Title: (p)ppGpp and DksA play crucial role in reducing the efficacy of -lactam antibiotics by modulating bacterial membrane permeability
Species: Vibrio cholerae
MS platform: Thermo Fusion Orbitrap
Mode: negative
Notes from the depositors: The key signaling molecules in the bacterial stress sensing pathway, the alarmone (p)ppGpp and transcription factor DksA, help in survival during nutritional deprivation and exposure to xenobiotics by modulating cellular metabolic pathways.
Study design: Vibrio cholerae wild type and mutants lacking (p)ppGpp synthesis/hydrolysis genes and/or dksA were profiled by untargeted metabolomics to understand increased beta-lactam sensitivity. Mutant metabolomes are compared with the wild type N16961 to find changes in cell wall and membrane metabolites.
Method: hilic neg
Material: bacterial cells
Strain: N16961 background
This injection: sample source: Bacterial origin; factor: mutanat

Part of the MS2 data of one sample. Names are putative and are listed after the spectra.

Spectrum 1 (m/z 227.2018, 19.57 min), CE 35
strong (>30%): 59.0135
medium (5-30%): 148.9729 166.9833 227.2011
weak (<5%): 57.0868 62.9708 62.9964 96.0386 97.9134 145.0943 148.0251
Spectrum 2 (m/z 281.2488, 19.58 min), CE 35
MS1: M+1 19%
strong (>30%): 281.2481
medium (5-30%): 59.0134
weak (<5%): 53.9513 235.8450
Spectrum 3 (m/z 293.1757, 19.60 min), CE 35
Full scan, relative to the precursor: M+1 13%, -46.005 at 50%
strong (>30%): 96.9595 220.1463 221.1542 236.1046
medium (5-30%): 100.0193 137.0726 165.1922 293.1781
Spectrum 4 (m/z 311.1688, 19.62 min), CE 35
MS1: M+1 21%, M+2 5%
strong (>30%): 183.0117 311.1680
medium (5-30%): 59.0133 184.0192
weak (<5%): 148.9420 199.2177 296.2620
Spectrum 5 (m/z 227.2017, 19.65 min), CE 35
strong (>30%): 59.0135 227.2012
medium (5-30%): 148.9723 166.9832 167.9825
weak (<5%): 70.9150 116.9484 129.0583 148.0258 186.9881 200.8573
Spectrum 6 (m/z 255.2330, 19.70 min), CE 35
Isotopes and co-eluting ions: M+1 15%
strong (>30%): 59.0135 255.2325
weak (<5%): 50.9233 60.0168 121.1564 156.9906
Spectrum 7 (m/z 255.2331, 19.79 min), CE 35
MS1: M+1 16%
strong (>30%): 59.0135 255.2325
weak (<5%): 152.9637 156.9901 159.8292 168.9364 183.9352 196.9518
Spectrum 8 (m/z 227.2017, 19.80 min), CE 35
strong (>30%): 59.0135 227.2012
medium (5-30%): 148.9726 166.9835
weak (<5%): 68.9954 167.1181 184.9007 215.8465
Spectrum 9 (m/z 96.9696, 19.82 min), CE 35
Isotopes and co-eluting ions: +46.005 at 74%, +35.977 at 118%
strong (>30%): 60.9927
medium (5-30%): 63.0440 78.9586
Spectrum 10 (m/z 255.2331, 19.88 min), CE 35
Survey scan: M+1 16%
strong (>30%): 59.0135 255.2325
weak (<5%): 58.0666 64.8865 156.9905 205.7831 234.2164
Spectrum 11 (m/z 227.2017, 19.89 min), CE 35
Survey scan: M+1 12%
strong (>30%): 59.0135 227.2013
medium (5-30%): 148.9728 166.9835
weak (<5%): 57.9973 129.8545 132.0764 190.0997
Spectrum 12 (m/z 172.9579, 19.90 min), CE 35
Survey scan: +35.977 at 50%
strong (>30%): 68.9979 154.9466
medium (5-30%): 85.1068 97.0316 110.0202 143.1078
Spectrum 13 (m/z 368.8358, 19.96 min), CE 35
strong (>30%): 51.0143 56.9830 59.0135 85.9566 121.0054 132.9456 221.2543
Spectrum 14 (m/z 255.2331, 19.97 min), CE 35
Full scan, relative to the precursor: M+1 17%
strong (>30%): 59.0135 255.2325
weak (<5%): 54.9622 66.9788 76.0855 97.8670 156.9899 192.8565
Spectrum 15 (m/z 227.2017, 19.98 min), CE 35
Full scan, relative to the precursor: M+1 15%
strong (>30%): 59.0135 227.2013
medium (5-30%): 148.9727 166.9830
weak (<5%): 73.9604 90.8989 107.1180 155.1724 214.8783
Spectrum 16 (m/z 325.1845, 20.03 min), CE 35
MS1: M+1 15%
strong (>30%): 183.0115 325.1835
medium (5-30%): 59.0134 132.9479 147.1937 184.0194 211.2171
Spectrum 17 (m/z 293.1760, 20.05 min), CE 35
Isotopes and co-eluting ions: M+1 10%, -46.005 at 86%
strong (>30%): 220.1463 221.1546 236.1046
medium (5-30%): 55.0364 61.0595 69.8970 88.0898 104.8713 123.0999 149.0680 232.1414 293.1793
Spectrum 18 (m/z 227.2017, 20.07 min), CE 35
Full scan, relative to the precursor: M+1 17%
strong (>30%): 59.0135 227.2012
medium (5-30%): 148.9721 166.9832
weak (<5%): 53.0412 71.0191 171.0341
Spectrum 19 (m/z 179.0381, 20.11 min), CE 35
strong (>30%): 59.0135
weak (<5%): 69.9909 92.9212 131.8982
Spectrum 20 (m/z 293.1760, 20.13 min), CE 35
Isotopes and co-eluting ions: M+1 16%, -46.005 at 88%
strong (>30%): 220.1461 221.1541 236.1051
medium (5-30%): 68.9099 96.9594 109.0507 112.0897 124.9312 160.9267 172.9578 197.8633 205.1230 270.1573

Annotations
1 (227.2018): C14H27O2-; most likely C14H28O2 as [M-H]-. No structure assigned. Likely class: Fatty Acyls.
Possible structures for C14H28O2 [M-H]- (probability): Dodecyl acetate, CCCCCCCCCCCCOC(C)=O: 11%; Myristic acid, CCCCCCCCCCCCCC(=O)O: 10%; not listed: 79%
Peak assignments: 59.0135 C2H3O2-; 227.2011 C14H27O2- (precursor)
2 (281.2488): Ion formula C18H33O2-; adduct and structure open.
Possible structures for C18H34O2 [M-H]- (probability): 11E-Hexadecenyl acetate, CCCCC=CCCCCCCCCCCOC(C)=O: 8%; 7-Hexadecenyl acetate, CCCCCCCCC=CCCCCCCOC(C)=O: 5%; not listed: 87%
Peak assignments: 59.0134 C2H3O2-; 281.2481 C18H33O2- (precursor)
3 (293.1757): Ion formula C17H25O4-; adduct and structure open.
Peak assignments: 220.1463 C14H20O2-•; 221.1542 C14H21O2- loss of C3H4O2; 236.1046 C13H16O4-•
4 (311.1688): C17H27O3S-; most likely C17H28O3S as [M-H]-. No structure assigned. Likely class: Benzene and substituted derivatives.
Possible structures for C17H28O3S [M-H]- (probability): 4-undecan-3-ylbenzenesulfonic acid, CCCCCCCCC(CC)c1ccc(S(=O)(=O)O)cc1: 13%; 4-undecan-6-ylbenzenesulfonic acid, CCCCCC(CCCCC)c1ccc(S(=O)(=O)O)cc1: 11%; C11-LAS, CCCCCCC(CCCC)c1ccc(S(=O)(=O)O)cc1: 7%; 4-undecan-2-ylbenzenesulfonic acid, CCCCCCCCCC(C)c1ccc(S(=O)(=O)O)cc1: 7%; not listed: 62%
Peak assignments: 59.0133 C2H3O2-; 183.0117 C8H7O3S-; 184.0192 C8H8O3S-•; 311.1680 C17H27O3S- (precursor)
5 (227.2017): C14H27O2-; most likely C14H28O2 as [M-H]-. No structure assigned. Likely class: Fatty Acyls.
Possible structures for C14H28O2 [M-H]- (probability): Dodecyl acetate, CCCCCCCCCCCCOC(C)=O: 11%; Myristic acid, CCCCCCCCCCCCCC(=O)O: 10%; not listed: 79%
Peak assignments: 59.0135 C2H3O2-; 227.2012 C14H27O2- (precursor)
6 (255.2330): C16H31O2-; most likely C16H32O2 as [M-H]-. No structure assigned. Likely class: Fatty Acyls. Confidence 0.94.
Possible structures for C16H32O2 [M-H]- (probability): Palmitic acid, CCCCCCCCCCCCCCCC(=O)O: 30%; Tetradecyl acetate, CCCCCCCCCCCCCCOC(C)=O: 7%; not listed: 63%
Peak assignments: 59.0135 C2H3O2-; 255.2325 C16H31O2- (precursor)
7 (255.2331): C16H31O2-; most likely C16H32O2 as [M-H]-. No structure assigned. Likely class: Fatty Acyls.
Possible structures for C16H32O2 [M-H]- (probability): Palmitic acid, CCCCCCCCCCCCCCCC(=O)O: 30%; Tetradecyl acetate, CCCCCCCCCCCCCCOC(C)=O: 7%; not listed: 63%
Peak assignments: 59.0135 C2H3O2-; 255.2325 C16H31O2- (precursor)
8 (227.2017): C14H27O2-; most likely C14H28O2 as [M-H]-. No structure assigned. Likely class: Fatty Acyls. Confidence 0.94.
Possible structures for C14H28O2 [M-H]- (probability): Dodecyl acetate, CCCCCCCCCCCCOC(C)=O: 11%; Myristic acid, CCCCCCCCCCCCCC(=O)O: 10%; not listed: 79%
Peak assignments: 59.0135 C2H3O2-; 227.2012 C14H27O2- (precursor)
9 (96.9696): Ion formula CH2ClO3-; adduct and structure open.
Possible structures (probability): chloromethanetriol, OC(O)(O)Cl as [M-H]-: 26%; Carbonic acid, O=C(O)O as [M+Cl]-: 15%; not listed: 59%
Peak assignments: 60.9927 CHO3- loss of HCl; 78.9586 CClO2- loss of H2O
10 (255.2331): Ion formula C16H31O2-; adduct and structure open.
Possible structures for C16H32O2 [M-H]- (probability): tetradecan-2-yl acetate, CCCCCCCCCCCCC(C)OC(C)=O: 10%; Tetradecyl acetate, CCCCCCCCCCCCCCOC(C)=O: 6%; tetradecan-6-yl acetate, CCCCCCCCC(CCCCC)OC(C)=O: 6%; tetradecan-7-yl acetate, CCCCCCCC(CCCCCC)OC(C)=O: 5%; not listed: 73%
Peak assignments: 59.0135 C2H3O2-; 255.2325 C16H31O2- (precursor)
11 (227.2017): C14H27O2-; most likely C14H28O2 as [M-H]-. No structure assigned. Likely class: Fatty Acyls. Confidence 0.94.
Possible structures for C14H28O2 [M-H]- (probability): Dodecyl acetate, CCCCCCCCCCCCOC(C)=O: 11%; Myristic acid, CCCCCCCCCCCCCC(=O)O: 10%; not listed: 79%
Peak assignments: 59.0135 C2H3O2-; 227.2013 C14H27O2- (precursor)
12 (172.9579): No annotation.
13 (368.8358): Not annotated.
14 (255.2331): Ion formula C16H31O2-; adduct and structure open. Confidence 0.93.
Possible structures for C16H32O2 [M-H]- (probability): tetradecan-2-yl acetate, CCCCCCCCCCCCC(C)OC(C)=O: 8%; Tetradecyl acetate, CCCCCCCCCCCCCCOC(C)=O: 6%; tetradecan-7-yl acetate, CCCCCCCC(CCCCCC)OC(C)=O: 4%; tetradecan-6-yl acetate, CCCCCCCCC(CCCCC)OC(C)=O: 4%; not listed: 78%
Peak assignments: 59.0135 C2H3O2-; 255.2325 C16H31O2- (precursor)
15 (227.2017): C14H27O2-; most likely C14H28O2 as [M-H]-. No structure assigned. Likely class: Fatty Acyls. Confidence 0.93.
Possible structures for C14H28O2 [M-H]- (probability): Dodecyl acetate, CCCCCCCCCCCCOC(C)=O: 11%; Myristic acid, CCCCCCCCCCCCCC(=O)O: 10%; not listed: 79%
Peak assignments: 59.0135 C2H3O2-; 227.2013 C14H27O2- (precursor)
16 (325.1845): C18H29O3S-; most likely C18H30O3S as [M-H]-. No structure assigned. Likely class: Benzene and substituted derivatives.
Possible structures for C18H30O3S [M-H]- (probability): 4-dodecan-3-ylbenzenesulfonic acid, CCCCCCCCCC(CC)c1ccc(S(=O)(=O)O)cc1: 17%; 4-dodecan-2-ylbenzenesulfonic acid, CCCCCCCCCCC(C)c1ccc(S(=O)(=O)O)cc1: 11%; Dodecylbenzenesulfonic acid, CCCCCCCCCCCCc1ccc(S(=O)(=O)O)cc1: 11%; 4-dodecan-4-ylbenzenesulfonic acid, CCCCCCCCC(CCC)c1ccc(S(=O)(=O)O)cc1: 4%; 4-dodecan-5-ylbenzenesulfonic acid, CCCCCCCC(CCCC)c1ccc(S(=O)(=O)O)cc1: 3%; not listed: 54%
Peak assignments: 59.0134 C2H3O2-; 183.0115 C8H7O3S-; 184.0194 C8H8O3S-•; 325.1835 C18H29O3S- (precursor)
17 (293.1760): Ion formula C17H25O4-; adduct and structure open. Confidence 1.00.
Peak assignments: 220.1463 C14H20O2-•; 221.1546 C14H21O2- loss of C3H4O2; 236.1046 C13H16O4-•
18 (227.2017): C14H27O2-; most likely C14H28O2 as [M-H]-. No structure assigned. Likely class: Fatty Acyls. Confidence 0.94.
Possible structures for C14H28O2 [M-H]- (probability): Dodecyl acetate, CCCCCCCCCCCCOC(C)=O: 11%; Myristic acid, CCCCCCCCCCCCCC(=O)O: 10%; not listed: 79%
Peak assignments: 59.0135 C2H3O2-; 227.2012 C14H27O2- (precursor)
19 (179.0381): C6H11O4S-; most likely C6H12O4S as [M-H]-. No structure assigned.
Peak assignments: 59.0135 C2H3O2-
20 (293.1760): Ion formula C17H25O4-; adduct and structure open.
Peak assignments: 109.0507 C3H9O4-; 205.1230 C13H17O2- loss of C4H8O2; 220.1461 C14H20O2-•; 221.1541 C14H21O2- loss of C3H4O2; 236.1051 C13H16O4-•
